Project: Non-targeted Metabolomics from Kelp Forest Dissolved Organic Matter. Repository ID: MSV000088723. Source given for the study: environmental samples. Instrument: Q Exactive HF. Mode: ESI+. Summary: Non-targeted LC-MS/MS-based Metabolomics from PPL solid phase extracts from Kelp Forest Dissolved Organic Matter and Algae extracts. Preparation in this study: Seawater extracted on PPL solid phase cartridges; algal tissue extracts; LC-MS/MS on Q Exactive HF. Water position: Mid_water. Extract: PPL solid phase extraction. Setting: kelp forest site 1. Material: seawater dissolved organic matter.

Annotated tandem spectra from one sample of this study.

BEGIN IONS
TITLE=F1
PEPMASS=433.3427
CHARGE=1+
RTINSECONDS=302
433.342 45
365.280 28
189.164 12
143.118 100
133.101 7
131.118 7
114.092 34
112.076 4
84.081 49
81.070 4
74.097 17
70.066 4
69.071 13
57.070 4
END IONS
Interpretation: Fragments: 365.280 C21H37N2O3+, 143.118 C7H15N2O+, 114.092 C6H12NO+, 84.081 C5H10N+, 74.097 C4H12N+, 69.071 C5H9+. The ion is C26H45N2O3+.

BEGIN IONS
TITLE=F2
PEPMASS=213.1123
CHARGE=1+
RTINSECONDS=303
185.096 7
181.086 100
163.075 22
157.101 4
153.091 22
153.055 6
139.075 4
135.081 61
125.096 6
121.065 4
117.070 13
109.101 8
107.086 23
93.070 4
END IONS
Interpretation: Fragments: 181.086 C10H13O3+, 135.081 C9H11O+. The ion is C11H17O4+.

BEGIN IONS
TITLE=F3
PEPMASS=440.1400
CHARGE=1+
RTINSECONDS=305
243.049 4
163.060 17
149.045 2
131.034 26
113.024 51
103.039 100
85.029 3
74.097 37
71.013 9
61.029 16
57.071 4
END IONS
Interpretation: Main product ions: 113.024 C5H5O3+, 103.039 C4H7O3+. The ion is C16H26NO13+.

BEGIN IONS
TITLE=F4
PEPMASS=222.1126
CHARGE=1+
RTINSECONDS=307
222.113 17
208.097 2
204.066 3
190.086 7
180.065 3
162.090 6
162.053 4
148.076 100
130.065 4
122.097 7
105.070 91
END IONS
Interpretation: Assigned ions: 190.086 C11H12NO2+, 148.076 C9H10NO+, 122.097 C8H12N+, 105.070 C8H9+. Likely formula C12H15NO3 ([M+H]+, ion C12H16NO3+). Class: Fatty Acyls.
Chance of each structure for C12H15NO3 [M+H]+: 18% methyl 3-oxo-3-(2-phenylethylamino)propanoate, COC(=O)CC(=O)NCCc1ccccc1 | 4% O=C(O)CCC(=O)NCCc1ccccc1 | 78% not listed

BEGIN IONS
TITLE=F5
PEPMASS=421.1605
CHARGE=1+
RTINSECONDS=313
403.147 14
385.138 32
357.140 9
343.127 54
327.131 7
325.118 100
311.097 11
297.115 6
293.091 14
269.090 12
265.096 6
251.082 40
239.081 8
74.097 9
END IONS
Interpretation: Unknown.

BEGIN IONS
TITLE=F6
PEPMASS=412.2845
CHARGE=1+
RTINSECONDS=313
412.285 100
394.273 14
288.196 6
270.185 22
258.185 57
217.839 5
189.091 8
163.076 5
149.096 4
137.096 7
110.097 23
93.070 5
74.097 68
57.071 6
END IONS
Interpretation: Assigned ions: 258.185 C17H24NO+, 74.097 C4H12N+. The ion is C26H38NO3+.

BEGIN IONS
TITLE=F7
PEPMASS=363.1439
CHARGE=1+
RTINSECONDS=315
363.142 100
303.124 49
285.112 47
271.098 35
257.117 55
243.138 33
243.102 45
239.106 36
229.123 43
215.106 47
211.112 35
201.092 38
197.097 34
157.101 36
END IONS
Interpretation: Main product ions: 303.124 C17H19O5+, 285.112 C17H17O4+, 257.117 C16H17O3+, 243.102 C15H15O3+, 229.123 C15H17O2+, 201.092 C13H13O2+. Likely formula C19H22O7 ([M+H]+, ion C19H23O7+).
Chance of each structure for C19H22O7 [M+H]+: 9% Nagilactone C, CC(C)c1oc(=O)cc2c1C(O)C1OC(=O)C3(C)C(O)C4OC4C2(C)C13 | 3% COC(=O)CC1OC(=O)C=C2C3(C)CCCC4(C)C(=O)OC(C43)C3OC213 | 88% not listed

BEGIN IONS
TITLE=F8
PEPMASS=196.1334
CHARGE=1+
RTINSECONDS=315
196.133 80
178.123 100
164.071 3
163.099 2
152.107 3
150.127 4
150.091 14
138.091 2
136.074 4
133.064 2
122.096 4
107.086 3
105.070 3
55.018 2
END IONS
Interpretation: Fragment formulas: 178.123 C11H16NO+, 150.127 C10H16N+, 150.091 C9H12NO+. The ion is C11H18NO2+.

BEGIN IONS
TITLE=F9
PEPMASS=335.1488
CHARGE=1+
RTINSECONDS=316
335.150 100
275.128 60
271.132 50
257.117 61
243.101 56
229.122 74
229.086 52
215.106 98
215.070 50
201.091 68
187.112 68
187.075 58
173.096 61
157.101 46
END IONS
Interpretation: Main product ions: 229.122 C15H17O2+, 215.106 C14H15O2+. The ion is C18H23O6+.

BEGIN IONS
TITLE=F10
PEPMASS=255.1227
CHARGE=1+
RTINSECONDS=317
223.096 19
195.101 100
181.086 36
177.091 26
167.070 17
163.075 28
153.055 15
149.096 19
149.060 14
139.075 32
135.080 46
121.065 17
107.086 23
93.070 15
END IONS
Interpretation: Fragments: 195.101 C11H15O3+, 181.086 C10H13O3+, 135.080 C9H11O+. Likely formula C13H18O5 ([M+H]+, ion C13H19O5+).

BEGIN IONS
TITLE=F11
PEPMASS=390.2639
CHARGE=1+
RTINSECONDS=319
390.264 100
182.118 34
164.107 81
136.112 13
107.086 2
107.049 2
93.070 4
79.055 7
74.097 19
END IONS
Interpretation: Main product ions: 182.118 C10H16NO2+, 164.107 C10H14NO+. The ion is C23H36NO4+.

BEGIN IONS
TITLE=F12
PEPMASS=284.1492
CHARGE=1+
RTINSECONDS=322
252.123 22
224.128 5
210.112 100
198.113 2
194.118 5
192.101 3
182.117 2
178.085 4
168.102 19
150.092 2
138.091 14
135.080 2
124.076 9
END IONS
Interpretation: Main product ions: 252.123 C13H18NO4+, 210.112 C11H16NO3+, 194.118 C11H16NO2+, 168.102 C9H14NO2+, 138.091 C8H12NO+, 124.076 C7H10NO+. Likely formula C14H21NO5 ([M+H]+, ion C14H22NO5+).

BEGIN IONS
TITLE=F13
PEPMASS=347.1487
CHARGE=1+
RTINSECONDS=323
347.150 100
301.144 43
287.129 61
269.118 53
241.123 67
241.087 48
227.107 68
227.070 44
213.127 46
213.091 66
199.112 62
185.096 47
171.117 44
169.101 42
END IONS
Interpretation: Likely formula C19H22O6 ([M+H]+, ion C19H23O6+).

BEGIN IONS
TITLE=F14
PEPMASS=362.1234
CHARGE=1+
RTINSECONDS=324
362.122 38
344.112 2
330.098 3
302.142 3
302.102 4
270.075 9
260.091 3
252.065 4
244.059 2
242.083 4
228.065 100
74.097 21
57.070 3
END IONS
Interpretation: Assigned ions: 242.083 C14H12NO3+, 228.065 C13H10NO3+, 74.097 C4H12N+. Likely formula C18H19NO7 ([M+H]+, ion C18H20NO7+).

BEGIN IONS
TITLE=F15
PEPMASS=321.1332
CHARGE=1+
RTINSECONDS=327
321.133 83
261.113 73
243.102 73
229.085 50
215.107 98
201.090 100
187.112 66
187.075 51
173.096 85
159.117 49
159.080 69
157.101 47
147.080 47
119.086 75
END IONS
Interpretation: Main product ions: 215.107 C14H15O2+, 201.090 C13H13O2+, 173.096 C12H13O+. The ion is C17H21O6+.

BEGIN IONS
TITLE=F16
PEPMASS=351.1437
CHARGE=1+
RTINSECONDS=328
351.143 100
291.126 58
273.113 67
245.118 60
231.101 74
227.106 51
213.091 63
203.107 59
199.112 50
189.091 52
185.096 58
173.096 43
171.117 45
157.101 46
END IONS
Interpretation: Fragments: 273.113 C16H17O4+, 231.101 C14H15O3+, 213.091 C14H13O2+. Likely formula C18H22O7 ([M+H]+, ion C18H23O7+).

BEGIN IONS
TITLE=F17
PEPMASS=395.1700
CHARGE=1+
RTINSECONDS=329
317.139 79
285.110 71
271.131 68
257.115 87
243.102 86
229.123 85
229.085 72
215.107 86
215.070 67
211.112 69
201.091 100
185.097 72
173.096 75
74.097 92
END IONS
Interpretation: Fragment formulas: 215.107 C14H15O2+, 201.091 C13H13O2+. Likely formula C20H26O8 ([M+H]+, ion C20H27O8+).

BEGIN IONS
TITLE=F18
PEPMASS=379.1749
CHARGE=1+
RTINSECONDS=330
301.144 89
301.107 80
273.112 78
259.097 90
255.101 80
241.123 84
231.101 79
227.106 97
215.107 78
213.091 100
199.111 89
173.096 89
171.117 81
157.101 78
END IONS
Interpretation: Fragments: 227.106 C15H15O2+, 213.091 C14H13O2+. Likely formula C20H26O7 ([M+H]+, ion C20H27O7+).

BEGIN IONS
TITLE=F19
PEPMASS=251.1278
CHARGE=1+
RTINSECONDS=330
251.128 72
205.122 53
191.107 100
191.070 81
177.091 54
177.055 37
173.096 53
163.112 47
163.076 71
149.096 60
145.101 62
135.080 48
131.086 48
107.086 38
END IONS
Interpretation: Main product ions: 191.107 C12H15O2+, 191.070 C11H11O3+, 163.076 C10H11O2+. Likely formula C14H18O4 ([M+H]+, ion C14H19O4+).

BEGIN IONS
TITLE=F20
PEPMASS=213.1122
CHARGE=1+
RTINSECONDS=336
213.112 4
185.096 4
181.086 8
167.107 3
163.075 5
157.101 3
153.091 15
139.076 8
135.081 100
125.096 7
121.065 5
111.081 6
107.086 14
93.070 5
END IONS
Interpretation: The ion is C11H17O4+.

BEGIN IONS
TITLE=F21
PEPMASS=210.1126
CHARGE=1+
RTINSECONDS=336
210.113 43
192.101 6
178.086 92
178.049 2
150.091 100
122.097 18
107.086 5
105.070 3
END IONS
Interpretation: Assigned ions: 178.086 C10H12NO2+, 150.091 C9H12NO+. The ion is C11H16NO3+.

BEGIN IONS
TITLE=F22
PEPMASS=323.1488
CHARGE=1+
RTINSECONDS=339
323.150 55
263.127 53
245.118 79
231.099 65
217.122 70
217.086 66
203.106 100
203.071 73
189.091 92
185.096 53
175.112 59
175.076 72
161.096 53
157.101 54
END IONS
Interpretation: Fragment formulas: 245.118 C15H17O3+, 203.106 C13H15O2+, 189.091 C12H13O2+. Likely formula C17H22O6 ([M+H]+, ion C17H23O6+).

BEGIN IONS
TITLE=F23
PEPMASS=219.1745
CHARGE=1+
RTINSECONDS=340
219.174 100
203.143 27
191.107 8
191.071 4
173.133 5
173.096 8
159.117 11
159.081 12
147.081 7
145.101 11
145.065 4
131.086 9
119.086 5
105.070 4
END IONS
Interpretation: Assigned ions: 203.143 C14H19O+, 159.117 C12H15+, 145.101 C11H13+. The ion is C15H23O+.

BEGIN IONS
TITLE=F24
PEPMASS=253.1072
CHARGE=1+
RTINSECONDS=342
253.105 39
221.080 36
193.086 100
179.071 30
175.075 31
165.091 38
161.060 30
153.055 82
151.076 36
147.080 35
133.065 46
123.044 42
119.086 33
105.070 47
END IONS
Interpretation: Fragment formulas: 193.086 C11H13O3+, 165.091 C10H13O2+, 153.055 C8H9O3+, 133.065 C9H9O+, 123.044 C7H7O2+, 105.070 C8H9+. The ion is C13H17O5+.

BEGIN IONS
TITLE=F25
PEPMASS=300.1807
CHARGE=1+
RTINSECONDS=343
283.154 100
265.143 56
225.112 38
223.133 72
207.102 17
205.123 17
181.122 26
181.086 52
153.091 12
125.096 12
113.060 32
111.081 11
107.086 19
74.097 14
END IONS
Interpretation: Peaks explained: 283.154 C15H23O5+, 223.133 C13H19O3+. The ion is C15H26NO5+.

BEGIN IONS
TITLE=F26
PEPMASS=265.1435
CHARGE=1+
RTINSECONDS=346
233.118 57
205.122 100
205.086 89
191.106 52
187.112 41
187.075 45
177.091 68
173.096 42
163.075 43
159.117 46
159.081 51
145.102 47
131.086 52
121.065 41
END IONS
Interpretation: Fragment formulas: 205.122 C13H17O2+, 205.086 C12H13O3+, 177.091 C11H13O2+. The ion is C15H21O4+.

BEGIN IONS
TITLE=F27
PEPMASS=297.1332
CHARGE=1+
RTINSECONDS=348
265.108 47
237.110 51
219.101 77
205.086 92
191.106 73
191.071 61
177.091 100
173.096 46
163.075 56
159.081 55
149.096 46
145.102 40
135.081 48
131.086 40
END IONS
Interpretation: Likely formula C15H20O6 ([M+H]+, ion C15H21O6+).

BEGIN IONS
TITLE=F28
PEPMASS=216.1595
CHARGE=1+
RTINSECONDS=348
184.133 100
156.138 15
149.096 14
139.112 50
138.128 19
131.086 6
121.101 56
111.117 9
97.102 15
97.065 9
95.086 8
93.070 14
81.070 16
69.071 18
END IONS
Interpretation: Fragments: 184.133 C10H18NO2+, 139.112 C9H15O+, 138.128 C9H16N+, 121.101 C9H13+. Likely formula C11H21NO3 ([M+H]+, ion C11H22NO3+).

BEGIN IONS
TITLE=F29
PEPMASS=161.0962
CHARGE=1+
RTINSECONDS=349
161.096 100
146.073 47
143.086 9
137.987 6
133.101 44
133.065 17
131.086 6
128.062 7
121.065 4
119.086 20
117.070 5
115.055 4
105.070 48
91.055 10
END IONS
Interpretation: The ion is C11H13O+.

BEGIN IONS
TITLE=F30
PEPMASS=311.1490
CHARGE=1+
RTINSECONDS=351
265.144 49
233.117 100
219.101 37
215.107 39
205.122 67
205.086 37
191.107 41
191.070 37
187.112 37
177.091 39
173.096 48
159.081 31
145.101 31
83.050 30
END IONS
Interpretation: Assigned ions: 265.144 C15H21O4+, 233.117 C14H17O3+, 215.107 C14H15O2+, 205.122 C13H17O2+, 191.107 C12H15O2+, 173.096 C12H13O+. Likely formula C16H22O6 ([M+H]+, ion C16H23O6+).

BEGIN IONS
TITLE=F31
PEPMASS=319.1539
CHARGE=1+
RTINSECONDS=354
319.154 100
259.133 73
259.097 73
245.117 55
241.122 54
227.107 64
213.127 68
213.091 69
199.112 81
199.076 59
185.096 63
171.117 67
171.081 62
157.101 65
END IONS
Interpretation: Peaks explained: 259.133 C16H19O3+, 259.097 C15H15O4+, 213.127 C15H17O+, 213.091 C14H13O2+, 199.112 C14H15O+, 171.117 C13H15+. The ion is C18H23O5+.

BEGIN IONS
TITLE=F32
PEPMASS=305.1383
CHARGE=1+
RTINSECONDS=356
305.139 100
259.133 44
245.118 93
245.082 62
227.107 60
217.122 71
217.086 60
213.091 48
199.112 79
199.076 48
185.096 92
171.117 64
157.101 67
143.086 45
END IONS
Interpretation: Fragment formulas: 245.118 C15H17O3+, 199.112 C14H15O+, 185.096 C13H13O+. The ion is C17H21O5+.

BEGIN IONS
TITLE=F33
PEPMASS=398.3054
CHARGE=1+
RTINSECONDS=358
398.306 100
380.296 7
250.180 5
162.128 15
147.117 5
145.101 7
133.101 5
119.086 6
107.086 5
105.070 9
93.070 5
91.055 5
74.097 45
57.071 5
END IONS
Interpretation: Fragment formulas: 162.128 C11H16N+, 74.097 C4H12N+. The ion is C26H40NO2+.
